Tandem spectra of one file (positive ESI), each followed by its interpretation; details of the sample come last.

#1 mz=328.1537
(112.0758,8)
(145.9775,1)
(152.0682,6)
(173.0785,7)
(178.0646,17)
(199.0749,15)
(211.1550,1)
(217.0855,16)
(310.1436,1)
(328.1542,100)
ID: Level 4: C19H21NO4 | [M+H]+. Retention time: 1.1 min.
Peak formulas, by exact mass: 112.0758 C6H10NO+; 178.0646 C13H8N+; 199.0749 C13H11O2+; 217.0855 C13H13O3+; 310.1436 C19H20NO3+; 328.1542 C19H22NO4+ (precursor)

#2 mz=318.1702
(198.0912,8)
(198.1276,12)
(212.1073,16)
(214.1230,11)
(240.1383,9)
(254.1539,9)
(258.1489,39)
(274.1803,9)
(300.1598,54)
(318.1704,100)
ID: The ion is C18H24NO4+. Retention time: 4.1 min.
Peak formulas, by exact mass: 198.0912 C13H12NO+; 198.1276 C14H16N+; 212.1073 C14H14NO+; 214.1230 C14H16NO+; 240.1383 C16H18NO+; 254.1539 C17H20NO+; 258.1489 C16H20NO2+; 274.1803 C17H24NO2+; 300.1598 C18H22NO3+; 318.1704 C18H24NO4+ (precursor)

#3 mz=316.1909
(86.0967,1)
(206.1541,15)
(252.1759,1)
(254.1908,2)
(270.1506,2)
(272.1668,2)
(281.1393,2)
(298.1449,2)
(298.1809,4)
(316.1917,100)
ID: The ion is C19H26NO3+. Retention time: 4.2 min.
Peak formulas, by exact mass: 86.0967 C5H12N+; 206.1541 C13H20NO+; 254.1908 C18H24N+; 298.1809 C19H24NO2+; 316.1917 C19H26NO3+ (precursor)

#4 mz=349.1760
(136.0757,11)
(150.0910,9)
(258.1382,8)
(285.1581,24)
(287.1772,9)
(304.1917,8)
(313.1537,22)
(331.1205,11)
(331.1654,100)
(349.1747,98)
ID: Ion C18H25N2O5+, likely [M+H]+ of C18H24N2O5; structure open. Retention time: 4.4 min.
Peak formulas, by exact mass: 136.0757 C8H10NO+; 150.0910 C9H12NO+; 285.1581 C14H23NO5+•; 313.1537 C18H21N2O3+; 331.1654 C18H23N2O4+; 349.1747 C18H25N2O5+ (precursor)

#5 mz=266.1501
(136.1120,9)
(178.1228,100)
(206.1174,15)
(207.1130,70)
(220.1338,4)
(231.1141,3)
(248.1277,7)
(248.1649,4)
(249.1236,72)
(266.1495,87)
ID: Ion formula probably C13H20N3O3+. Retention time: 4.5 min.
Peak formulas, by exact mass: 136.1120 C9H14N+; 178.1228 C11H16NO+; 206.1174 C12H16NO2+; 207.1130 C11H15N2O2+; 249.1236 C13H17N2O3+; 266.1495 C13H20N3O3+ (precursor)

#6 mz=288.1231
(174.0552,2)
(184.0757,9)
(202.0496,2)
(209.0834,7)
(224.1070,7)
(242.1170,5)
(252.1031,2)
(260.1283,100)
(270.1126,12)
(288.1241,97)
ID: Ion C16H18NO4+, likely [M+H]+ of C16H17NO4; structure open. Retention time: 4.8 min.
Peak formulas, by exact mass: 184.0757 C12H10NO+; 224.1070 C15H14NO+; 242.1170 C15H16NO2+; 260.1283 C15H18NO3+; 270.1126 C16H16NO3+; 288.1241 C16H18NO4+ (precursor)

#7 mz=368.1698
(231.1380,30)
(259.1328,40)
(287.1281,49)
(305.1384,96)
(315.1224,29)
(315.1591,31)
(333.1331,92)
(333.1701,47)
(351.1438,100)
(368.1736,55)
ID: No confident match or formula. Retention time: 5.4 min.

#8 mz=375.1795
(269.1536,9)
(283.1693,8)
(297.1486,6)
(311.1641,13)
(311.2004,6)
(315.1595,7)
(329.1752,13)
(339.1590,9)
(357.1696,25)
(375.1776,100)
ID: Unknown. Retention time: 7.4 min.

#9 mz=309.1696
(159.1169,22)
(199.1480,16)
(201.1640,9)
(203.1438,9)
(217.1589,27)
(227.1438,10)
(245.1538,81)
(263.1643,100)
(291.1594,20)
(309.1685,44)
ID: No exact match. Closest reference: a known compound, CC1C(=O)OC2C1CCC1(C)C(=O)C(=O)C(O)C(C)C21 ([M+H]+ 281.1384), shifted by +28.0313 (+C2H4). So [M+H]+ of C17H24O5. The formula is firmer than the structure. Retention time: 7.6 min.
Peak formulas, by exact mass: 159.1169 C12H15+; 199.1480 C15H19+; 203.1438 C14H19O+; 217.1589 C15H21O+; 227.1438 C16H19O+; 245.1538 C16H21O2+; 263.1643 C16H23O3+; 291.1594 C17H23O4+; 309.1685 C17H25O5+ (precursor)

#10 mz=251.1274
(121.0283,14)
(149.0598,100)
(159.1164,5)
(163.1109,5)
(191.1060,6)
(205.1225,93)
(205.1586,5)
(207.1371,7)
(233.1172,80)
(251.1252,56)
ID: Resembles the [M+H]+ spectrum of Terrecyclic Acid (C=C1C(=O)CC2C3CCC(C(=O)O)C12CC3(C)C, m/z 249.1485); the precursor differs by +O -CH2. Formula C14H18O4, [M+H]+. Treat the relationship as a lead only. Retention time: 8.1 min.
Peak formulas, by exact mass: 149.0598 C9H9O2+; 159.1164 C12H15+; 163.1109 C11H15O+; 191.1060 C12H15O2+; 205.1225 C13H17O2+; 207.1371 C13H19O2+; 233.1172 C14H17O3+; 251.1252 C14H19O4+ (precursor)

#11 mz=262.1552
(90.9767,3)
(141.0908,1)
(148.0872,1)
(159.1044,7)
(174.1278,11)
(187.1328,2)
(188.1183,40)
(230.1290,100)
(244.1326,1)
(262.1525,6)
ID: The ion is best explained as C14H20N3O2+. Retention time: 8.3 min.
Peak formulas, by exact mass: 174.1278 C12H16N+; 188.1183 C11H14N3+; 230.1290 C13H16N3O+; 262.1525 C14H20N3O2+ (precursor)

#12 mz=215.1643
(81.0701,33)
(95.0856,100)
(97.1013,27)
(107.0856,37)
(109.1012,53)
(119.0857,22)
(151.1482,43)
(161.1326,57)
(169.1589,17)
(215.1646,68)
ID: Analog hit: Brassylic acid | O=C(O)CCCCCCCCCCCC(=O)O | [M+H-H2O]+ | delta -12.0000 | -C. That gives C12H23O3+. Treat the relationship as a lead only. Retention time: 8.4 min.
Peak formulas, by exact mass: 81.0701 C6H9+; 95.0856 C7H11+; 97.1013 C7H13+; 107.0856 C8H11+; 109.1012 C8H13+; 119.0857 C9H11+; 151.1482 C11H19+; 161.1326 C12H17+; 169.1589 C11H21O+; 215.1646 C12H23O3+ (precursor)

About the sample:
Source given for the study: environmental samples
Acquired on: Q Exactive
Extract: solid phase extraction (PPL), methanol
Material: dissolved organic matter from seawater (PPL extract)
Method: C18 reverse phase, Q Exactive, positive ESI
Project: Lab ETNP 2017 and 2018
MassIVE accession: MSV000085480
